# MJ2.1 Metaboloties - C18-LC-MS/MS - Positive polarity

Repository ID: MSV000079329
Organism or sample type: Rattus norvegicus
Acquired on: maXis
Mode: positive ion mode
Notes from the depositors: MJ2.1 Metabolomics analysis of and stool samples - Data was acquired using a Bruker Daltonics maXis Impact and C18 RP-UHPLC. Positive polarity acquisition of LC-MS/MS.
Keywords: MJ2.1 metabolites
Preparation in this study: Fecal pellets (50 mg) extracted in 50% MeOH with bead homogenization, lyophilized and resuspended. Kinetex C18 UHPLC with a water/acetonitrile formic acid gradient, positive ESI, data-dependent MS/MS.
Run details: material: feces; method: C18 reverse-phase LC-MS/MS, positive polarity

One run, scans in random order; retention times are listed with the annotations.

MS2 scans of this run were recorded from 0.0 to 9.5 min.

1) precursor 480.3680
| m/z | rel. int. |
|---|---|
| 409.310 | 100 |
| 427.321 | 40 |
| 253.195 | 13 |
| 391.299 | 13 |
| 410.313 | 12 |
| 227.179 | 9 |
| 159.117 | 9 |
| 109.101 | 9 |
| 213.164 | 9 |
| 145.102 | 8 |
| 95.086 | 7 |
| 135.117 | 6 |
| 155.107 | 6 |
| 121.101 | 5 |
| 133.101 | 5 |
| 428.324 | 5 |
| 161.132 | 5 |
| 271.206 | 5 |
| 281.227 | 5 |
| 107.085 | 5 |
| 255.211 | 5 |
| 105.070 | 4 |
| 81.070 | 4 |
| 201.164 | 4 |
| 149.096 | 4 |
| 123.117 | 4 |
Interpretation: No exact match. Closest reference: trihydroxycholestanoic acid, CC(CCCC(C)C1CCC2C3C(O)CC4CC(O)CCC4(C)C3CC(O)C12C)C(=O)O ([M+NH4]+ 468.3684), shifted by +12.0000 (+C). So [M+NH4]+ of C28H46O5. The link is tentative. tR 5.9 min.
Peak assignments: m/z 427.321 C28H43O3+; m/z 409.310 C28H41O2+; m/z 391.299 C28H39O+; m/z 255.211 C19H27+; m/z 253.195 C19H25+; m/z 227.179 C17H23+; m/z 213.164 C16H21+; m/z 201.164 C15H21+; m/z 161.132 C12H17+; m/z 159.117 C12H15+; m/z 145.102 C11H13+; m/z 135.117 C10H15+; m/z 133.101 C10H13+; m/z 123.117 C9H15+; m/z 121.101 C9H13+; m/z 109.101 C8H13+; m/z 107.085 C8H11+; m/z 105.070 C8H9+; m/z 95.086 C7H11+; m/z 81.070 C6H9+

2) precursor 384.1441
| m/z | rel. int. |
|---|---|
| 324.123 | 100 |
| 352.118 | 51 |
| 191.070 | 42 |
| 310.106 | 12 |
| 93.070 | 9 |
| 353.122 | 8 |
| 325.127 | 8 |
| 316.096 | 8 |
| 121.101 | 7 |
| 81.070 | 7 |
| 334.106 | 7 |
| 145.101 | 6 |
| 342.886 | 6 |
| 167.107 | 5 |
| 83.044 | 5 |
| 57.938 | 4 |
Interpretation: Ion C21H22NO6+, likely [M+H]+ of C21H21NO6; structure open. tR 5.0 min.
Peak assignments: m/z 352.118 C20H18NO5+; m/z 324.123 C19H18NO4+; m/z 316.096 C20H14NO3+; m/z 310.106 C18H16NO4+; m/z 191.070 C11H11O3+; m/z 167.107 C10H15O2+; m/z 145.101 C11H13+; m/z 121.101 C9H13+; m/z 93.070 C7H9+; m/z 81.070 C6H9+

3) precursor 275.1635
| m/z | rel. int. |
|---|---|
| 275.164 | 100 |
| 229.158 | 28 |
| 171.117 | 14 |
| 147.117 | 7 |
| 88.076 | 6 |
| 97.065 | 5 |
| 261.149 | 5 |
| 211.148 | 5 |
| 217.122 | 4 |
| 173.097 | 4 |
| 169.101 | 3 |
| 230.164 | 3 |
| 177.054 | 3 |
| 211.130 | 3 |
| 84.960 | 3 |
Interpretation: Composition C17H23O3+; not identified further. tR 6.2 min.
Peak assignments: m/z 275.164 C17H23O3+ precursor; m/z 261.149 C16H21O3+; m/z 229.158 C16H21O+; m/z 217.122 C14H17O2+; m/z 211.148 C16H19+; m/z 177.054 C10H9O3+; m/z 173.097 C12H13O+; m/z 171.117 C13H15+; m/z 169.101 C13H13+; m/z 147.117 C11H15+; m/z 97.065 C6H9O+

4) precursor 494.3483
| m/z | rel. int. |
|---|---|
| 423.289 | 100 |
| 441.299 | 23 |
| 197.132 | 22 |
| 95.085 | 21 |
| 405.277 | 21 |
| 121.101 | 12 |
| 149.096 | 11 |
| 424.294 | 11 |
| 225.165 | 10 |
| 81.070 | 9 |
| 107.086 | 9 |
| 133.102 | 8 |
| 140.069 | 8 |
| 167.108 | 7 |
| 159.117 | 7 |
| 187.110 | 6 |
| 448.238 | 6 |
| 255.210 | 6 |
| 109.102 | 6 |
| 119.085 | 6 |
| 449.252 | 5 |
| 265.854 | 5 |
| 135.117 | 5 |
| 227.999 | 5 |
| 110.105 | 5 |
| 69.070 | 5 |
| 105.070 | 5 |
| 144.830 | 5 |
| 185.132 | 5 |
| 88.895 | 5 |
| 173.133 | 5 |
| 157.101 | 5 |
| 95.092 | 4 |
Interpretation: Ion C28H48NO6+, likely [M+NH4]+ of C28H44O6; structure open. tR 5.0 min.
Peak assignments: m/z 441.299 C28H41O4+; m/z 423.289 C28H39O3+; m/z 405.277 C28H37O2+; m/z 255.210 C19H27+; m/z 225.165 C17H21+; m/z 197.132 C15H17+; m/z 185.132 C14H17+; m/z 173.133 C13H17+; m/z 159.117 C12H15+; m/z 157.101 C12H13+; m/z 149.096 C10H13O+; m/z 135.117 C10H15+; m/z 133.102 C10H13+; m/z 121.101 C9H13+; m/z 119.085 C9H11+; m/z 109.102 C8H13+; m/z 107.086 C8H11+; m/z 105.070 C8H9+; m/z 95.085 C7H11+; m/z 81.070 C6H9+; m/z 69.070 C5H9+

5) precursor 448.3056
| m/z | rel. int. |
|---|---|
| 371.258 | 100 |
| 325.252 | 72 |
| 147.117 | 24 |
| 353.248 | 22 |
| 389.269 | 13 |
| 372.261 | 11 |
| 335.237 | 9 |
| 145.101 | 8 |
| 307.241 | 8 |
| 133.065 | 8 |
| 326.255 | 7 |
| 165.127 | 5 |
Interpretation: Ion C26H42NO5+, likely [M+NH4]+ of C26H38O5; structure open. tR 5.5 min.
Peak assignments: m/z 389.269 C24H37O4+; m/z 371.258 C24H35O3+; m/z 353.248 C24H33O2+; m/z 335.237 C24H31O+; m/z 325.252 C23H33O+; m/z 307.241 C23H31+; m/z 165.127 C11H17O+; m/z 147.117 C11H15+; m/z 145.101 C11H13+; m/z 133.065 C9H9O+

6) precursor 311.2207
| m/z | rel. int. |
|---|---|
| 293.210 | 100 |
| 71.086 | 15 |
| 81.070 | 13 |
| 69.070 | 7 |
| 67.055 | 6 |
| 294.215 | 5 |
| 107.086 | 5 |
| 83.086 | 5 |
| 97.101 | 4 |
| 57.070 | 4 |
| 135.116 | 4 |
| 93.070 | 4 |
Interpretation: Composition C18H31O4+; not identified further. tR 6.0 min.
Peak assignments: m/z 293.210 C18H29O3+; m/z 135.116 C10H15+; m/z 107.086 C8H11+; m/z 97.101 C7H13+; m/z 93.070 C7H9+; m/z 83.086 C6H11+; m/z 81.070 C6H9+; m/z 71.086 C5H11+; m/z 69.070 C5H9+; m/z 67.055 C5H7+; m/z 57.070 C4H9+

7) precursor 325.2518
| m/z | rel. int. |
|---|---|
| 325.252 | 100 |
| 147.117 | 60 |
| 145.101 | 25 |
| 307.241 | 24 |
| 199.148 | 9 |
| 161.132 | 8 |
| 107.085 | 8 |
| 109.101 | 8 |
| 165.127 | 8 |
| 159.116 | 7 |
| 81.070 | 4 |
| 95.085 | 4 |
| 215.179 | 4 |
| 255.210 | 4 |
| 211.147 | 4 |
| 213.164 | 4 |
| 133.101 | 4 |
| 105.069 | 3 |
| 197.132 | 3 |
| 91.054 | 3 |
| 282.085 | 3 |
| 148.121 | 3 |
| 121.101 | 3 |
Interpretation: Composition C23H33O+; not identified further. tR 5.5 min.
Peak assignments: m/z 325.252 C23H33O+ precursor; m/z 307.241 C23H31+; m/z 255.210 C19H27+; m/z 215.179 C16H23+; m/z 213.164 C16H21+; m/z 211.147 C16H19+; m/z 199.148 C15H19+; m/z 197.132 C15H17+; m/z 165.127 C11H17O+; m/z 161.132 C12H17+; m/z 159.116 C12H15+; m/z 147.117 C11H15+; m/z 145.101 C11H13+; m/z 133.101 C10H13+; m/z 121.101 C9H13+; m/z 109.101 C8H13+; m/z 107.085 C8H11+; m/z 105.069 C8H9+; m/z 95.085 C7H11+; m/z 91.054 C7H7+; m/z 81.070 C6H9+

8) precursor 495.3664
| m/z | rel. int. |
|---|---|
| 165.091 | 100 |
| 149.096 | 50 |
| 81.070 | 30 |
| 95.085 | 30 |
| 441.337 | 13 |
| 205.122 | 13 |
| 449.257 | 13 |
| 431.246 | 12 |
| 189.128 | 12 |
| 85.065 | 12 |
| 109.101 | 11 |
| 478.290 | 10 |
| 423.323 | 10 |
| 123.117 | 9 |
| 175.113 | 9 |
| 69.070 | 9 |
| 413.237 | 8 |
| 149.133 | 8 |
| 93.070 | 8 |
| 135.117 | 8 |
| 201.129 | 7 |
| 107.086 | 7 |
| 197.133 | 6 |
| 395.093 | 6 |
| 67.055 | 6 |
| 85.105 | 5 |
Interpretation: Ion C29H51O6+, likely [M+H]+ of C29H50O6; structure open. Class: Prenol lipids. tR 5.7 min.
Peak assignments: m/z 441.337 C29H45O3+; m/z 205.122 C13H17O2+; m/z 201.129 C14H17O+; m/z 197.133 C15H17+; m/z 189.128 C13H17O+; m/z 175.113 C12H15O+; m/z 165.091 C10H13O2+; m/z 149.133 C11H17+; m/z 149.096 C10H13O+; m/z 135.117 C10H15+; m/z 123.117 C9H15+; m/z 109.101 C8H13+; m/z 107.086 C8H11+; m/z 95.085 C7H11+; m/z 93.070 C7H9+; m/z 85.065 C5H9O+; m/z 81.070 C6H9+; m/z 69.070 C5H9+; m/z 67.055 C5H7+

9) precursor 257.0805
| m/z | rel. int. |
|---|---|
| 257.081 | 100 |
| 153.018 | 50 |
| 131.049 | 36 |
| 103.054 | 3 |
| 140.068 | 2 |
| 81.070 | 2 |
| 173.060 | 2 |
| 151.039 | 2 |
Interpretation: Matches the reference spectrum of Pinocembrin. Formula C15H12O4, ion [M+H]+, structure O=C1CC(c2ccccc2)Oc2cc(O)cc(O)c21. tR 5.0 min.
Peak assignments: m/z 257.081 C15H13O4+ precursor; m/z 173.060 C11H9O2+; m/z 153.018 C7H5O4+; m/z 151.039 C8H7O3+; m/z 131.049 C9H7O+; m/z 103.054 C8H7+

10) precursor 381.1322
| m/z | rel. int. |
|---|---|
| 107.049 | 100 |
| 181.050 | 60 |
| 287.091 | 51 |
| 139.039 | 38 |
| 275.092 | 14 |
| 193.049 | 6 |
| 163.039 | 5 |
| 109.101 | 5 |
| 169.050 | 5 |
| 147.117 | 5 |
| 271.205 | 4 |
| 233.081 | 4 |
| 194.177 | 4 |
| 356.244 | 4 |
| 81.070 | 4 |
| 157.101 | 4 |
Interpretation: Ion C22H21O6+, likely [M+H]+ of C22H20O6; structure open. Class: Diarylheptanoids. tR 5.2 min.
Chance of each structure for C22H20O6 [M+H]+: O=C(CCc1ccc(O)cc1)c1c(O)cc(O)c(Cc2ccccc2O)c1O (in silico): 17%; CC(=O)c1c(O)c(Cc2ccccc2O)c(O)c(Cc2ccccc2O)c1O: 4%; other: 79%
Peak assignments: m/z 287.091 C16H15O5+; m/z 275.092 C15H15O5+; m/z 233.081 C13H13O4+; m/z 193.049 C10H9O4+; m/z 181.050 C9H9O4+; m/z 169.050 C8H9O4+; m/z 163.039 C9H7O3+; m/z 157.101 C12H13+; m/z 147.117 C11H15+; m/z 139.039 C7H7O3+; m/z 109.101 C8H13+; m/z 107.049 C7H7O+; m/z 81.070 C6H9+

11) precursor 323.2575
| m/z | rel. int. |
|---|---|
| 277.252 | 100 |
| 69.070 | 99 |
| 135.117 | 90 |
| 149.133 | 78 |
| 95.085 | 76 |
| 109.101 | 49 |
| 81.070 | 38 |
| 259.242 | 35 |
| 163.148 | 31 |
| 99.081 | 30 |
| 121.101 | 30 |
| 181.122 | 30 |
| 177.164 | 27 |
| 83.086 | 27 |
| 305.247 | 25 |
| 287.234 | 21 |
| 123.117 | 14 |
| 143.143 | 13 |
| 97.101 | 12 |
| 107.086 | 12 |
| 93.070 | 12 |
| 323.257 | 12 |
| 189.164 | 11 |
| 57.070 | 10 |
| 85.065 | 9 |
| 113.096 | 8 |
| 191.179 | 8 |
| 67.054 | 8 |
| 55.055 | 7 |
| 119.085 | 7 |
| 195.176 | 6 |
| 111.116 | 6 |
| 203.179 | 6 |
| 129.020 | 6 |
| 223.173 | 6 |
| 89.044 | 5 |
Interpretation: Ion C20H35O3+, likely [M+H]+ of C20H34O3; structure open. Class: Prenol lipids. tR 5.9 min.
Chance of each structure for C20H34O3 [M+H]+: Imbricatolic Acid, C=C1CCC2C(C)(C(=O)O)CCCC2(C)C1CCC(C)CCO: 13%; other: 87%
Peak assignments: m/z 323.257 C20H35O3+ precursor; m/z 305.247 C20H33O2+; m/z 277.252 C19H33O+; m/z 259.242 C19H31+; m/z 203.179 C15H23+; m/z 191.179 C14H23+; m/z 189.164 C14H21+; m/z 181.122 C11H17O2+; m/z 177.164 C13H21+; m/z 163.148 C12H19+; m/z 149.133 C11H17+; m/z 143.143 C9H19O+; m/z 135.117 C10H15+; m/z 123.117 C9H15+; m/z 121.101 C9H13+; m/z 119.085 C9H11+; m/z 113.096 C7H13O+; m/z 111.116 C8H15+; m/z 109.101 C8H13+; m/z 107.086 C8H11+; m/z 99.081 C6H11O+; m/z 97.101 C7H13+; m/z 95.085 C7H11+; m/z 93.070 C7H9+; m/z 85.065 C5H9O+; m/z 83.086 C6H11+; m/z 81.070 C6H9+; m/z 69.070 C5H9+; m/z 67.054 C5H7+; m/z 57.070 C4H9+; m/z 55.055 C4H7+

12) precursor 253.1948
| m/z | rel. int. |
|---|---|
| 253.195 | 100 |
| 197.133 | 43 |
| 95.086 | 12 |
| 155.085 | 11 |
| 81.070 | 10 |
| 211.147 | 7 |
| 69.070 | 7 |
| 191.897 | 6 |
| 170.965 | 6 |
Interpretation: Composition C19H25+; not identified further. tR 6.2 min.
Peak assignments: m/z 253.195 C19H25+ precursor; m/z 211.147 C16H19+; m/z 197.133 C15H17+; m/z 155.085 C12H11+; m/z 95.086 C7H11+; m/z 81.070 C6H9+; m/z 69.070 C5H9+

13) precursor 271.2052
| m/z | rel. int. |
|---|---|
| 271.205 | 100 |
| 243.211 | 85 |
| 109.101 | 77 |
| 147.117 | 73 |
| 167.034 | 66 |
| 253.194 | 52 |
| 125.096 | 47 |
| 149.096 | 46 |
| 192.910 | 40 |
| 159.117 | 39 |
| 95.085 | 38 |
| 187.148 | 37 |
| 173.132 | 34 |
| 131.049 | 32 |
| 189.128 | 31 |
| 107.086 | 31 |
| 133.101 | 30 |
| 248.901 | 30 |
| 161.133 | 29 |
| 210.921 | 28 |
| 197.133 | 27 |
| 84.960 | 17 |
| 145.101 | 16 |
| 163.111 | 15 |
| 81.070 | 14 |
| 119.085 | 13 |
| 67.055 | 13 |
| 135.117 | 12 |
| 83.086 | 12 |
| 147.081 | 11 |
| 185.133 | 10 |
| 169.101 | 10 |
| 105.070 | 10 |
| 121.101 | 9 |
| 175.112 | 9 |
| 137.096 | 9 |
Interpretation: Composition C19H27O+; not identified further. tR 6.1 min.
Peak assignments: m/z 271.205 C19H27O+ precursor; m/z 243.211 C18H27+; m/z 197.133 C15H17+; m/z 189.128 C13H17O+; m/z 187.148 C14H19+; m/z 185.133 C14H17+; m/z 175.112 C12H15O+; m/z 173.132 C13H17+; m/z 169.101 C13H13+; m/z 163.111 C11H15O+; m/z 161.133 C12H17+; m/z 159.117 C12H15+; m/z 149.096 C10H13O+; m/z 147.117 C11H15+; m/z 147.081 C10H11O+; m/z 145.101 C11H13+; m/z 137.096 C9H13O+; m/z 135.117 C10H15+; m/z 133.101 C10H13+; m/z 131.049 C9H7O+; m/z 125.096 C8H13O+; m/z 121.101 C9H13+; m/z 119.085 C9H11+; m/z 109.101 C8H13+; m/z 107.086 C8H11+; m/z 105.070 C8H9+; m/z 95.085 C7H11+; m/z 83.086 C6H11+; m/z 81.070 C6H9+; m/z 67.055 C5H7+

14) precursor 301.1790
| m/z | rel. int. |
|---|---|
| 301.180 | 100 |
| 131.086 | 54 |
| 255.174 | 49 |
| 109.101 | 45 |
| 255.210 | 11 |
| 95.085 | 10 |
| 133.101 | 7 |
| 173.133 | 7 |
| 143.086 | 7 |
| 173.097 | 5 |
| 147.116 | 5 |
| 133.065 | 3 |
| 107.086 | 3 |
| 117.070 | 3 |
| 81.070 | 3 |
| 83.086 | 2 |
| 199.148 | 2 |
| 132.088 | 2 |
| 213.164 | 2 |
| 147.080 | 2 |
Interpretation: Composition C19H25O3+; not identified further. Class: Prenol lipids. tR 5.4 min.
Peak assignments: m/z 301.180 C19H25O3+ precursor; m/z 255.174 C18H23O+; m/z 213.164 C16H21+; m/z 199.148 C15H19+; m/z 173.133 C13H17+; m/z 173.097 C12H13O+; m/z 147.116 C11H15+; m/z 147.080 C10H11O+; m/z 143.086 C11H11+; m/z 133.101 C10H13+; m/z 133.065 C9H9O+; m/z 131.086 C10H11+; m/z 117.070 C9H9+; m/z 109.101 C8H13+; m/z 107.086 C8H11+; m/z 95.085 C7H11+; m/z 83.086 C6H11+; m/z 81.070 C6H9+

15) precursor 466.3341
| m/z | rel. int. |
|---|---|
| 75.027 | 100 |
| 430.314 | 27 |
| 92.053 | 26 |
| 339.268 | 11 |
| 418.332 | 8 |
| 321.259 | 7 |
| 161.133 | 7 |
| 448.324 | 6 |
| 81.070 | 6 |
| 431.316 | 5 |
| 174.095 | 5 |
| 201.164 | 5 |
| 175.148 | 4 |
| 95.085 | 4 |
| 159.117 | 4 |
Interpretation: Ion C27H48NO3S+, likely [M+H]+ of C27H47NO3S; structure open. tR 5.3 min.
Chance of each structure for C27H47NO3S [M+H]+: CSCCNC(=O)CCC(C)C1CCC2C3CCC4CC(O)CCC4(C)C3CC(O)C12C: 16%; CSCCNC(=O)CCC(C)C1CCC2C3C(O)CC4CC(O)CCC4(C)C3CCC12C: 11%; CSCCNC(=O)CCC(C)C1CCC2C3CC(O)C4CC(O)CCC4(C)C3CCC12C (in silico): 3%; other: 70%
Peak assignments: m/z 448.324 C27H46NO2S+; m/z 430.314 C27H44NOS+; m/z 418.332 C26H44NO3+; m/z 339.268 C24H35O+; m/z 321.259 C24H33+; m/z 201.164 C15H21+; m/z 175.148 C13H19+; m/z 174.095 C8H16NOS+; m/z 161.133 C12H17+; m/z 159.117 C12H15+; m/z 95.085 C7H11+; m/z 92.053 C3H10NS+; m/z 81.070 C6H9+; m/z 75.027 C3H7S+

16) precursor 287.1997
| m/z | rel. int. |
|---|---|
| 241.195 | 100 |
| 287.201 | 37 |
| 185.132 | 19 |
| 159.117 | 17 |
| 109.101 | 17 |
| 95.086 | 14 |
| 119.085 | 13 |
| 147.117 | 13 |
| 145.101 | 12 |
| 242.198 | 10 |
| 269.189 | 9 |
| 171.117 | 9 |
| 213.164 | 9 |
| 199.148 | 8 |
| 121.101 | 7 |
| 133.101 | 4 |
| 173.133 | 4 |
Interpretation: Composition C19H27O2+; not identified further. tR 5.8 min.
Peak assignments: m/z 287.201 C19H27O2+ precursor; m/z 241.195 C18H25+; m/z 213.164 C16H21+; m/z 199.148 C15H19+; m/z 185.132 C14H17+; m/z 173.133 C13H17+; m/z 171.117 C13H15+; m/z 159.117 C12H15+; m/z 147.117 C11H15+; m/z 145.101 C11H13+; m/z 133.101 C10H13+; m/z 121.101 C9H13+; m/z 119.085 C9H11+; m/z 109.101 C8H13+; m/z 95.086 C7H11+

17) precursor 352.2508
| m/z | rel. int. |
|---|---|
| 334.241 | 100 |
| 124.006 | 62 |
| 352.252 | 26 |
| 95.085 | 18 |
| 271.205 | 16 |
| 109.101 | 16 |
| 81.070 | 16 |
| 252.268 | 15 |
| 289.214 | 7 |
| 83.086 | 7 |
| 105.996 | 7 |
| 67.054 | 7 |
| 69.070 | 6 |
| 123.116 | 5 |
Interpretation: Ion C17H38NO4S+, likely [M+H]+ of C17H37NO4S; structure open. Class: Organic sulfonic acids and derivatives. tR 5.7 min.
Chance of each structure for C17H37NO4S [M+H]+: Capnine, CC(C)CCCCCCCCCCCC(O)C(N)CS(=O)(=O)O: 30%; CCCCCCCCCCCCCCC(O)C(N)CS(=O)(=O)O (in silico): 8%; other: 62%
Peak assignments: m/z 352.252 C17H38NO4S+ precursor; m/z 334.241 C17H36NO3S+; m/z 252.268 C17H34N+; m/z 124.006 C2H6NO3S+; m/z 123.116 C9H15+; m/z 109.101 C8H13+; m/z 105.996 C2H4NO2S+; m/z 95.085 C7H11+; m/z 83.086 C6H11+; m/z 81.070 C6H9+; m/z 69.070 C5H9+; m/z 67.054 C5H7+
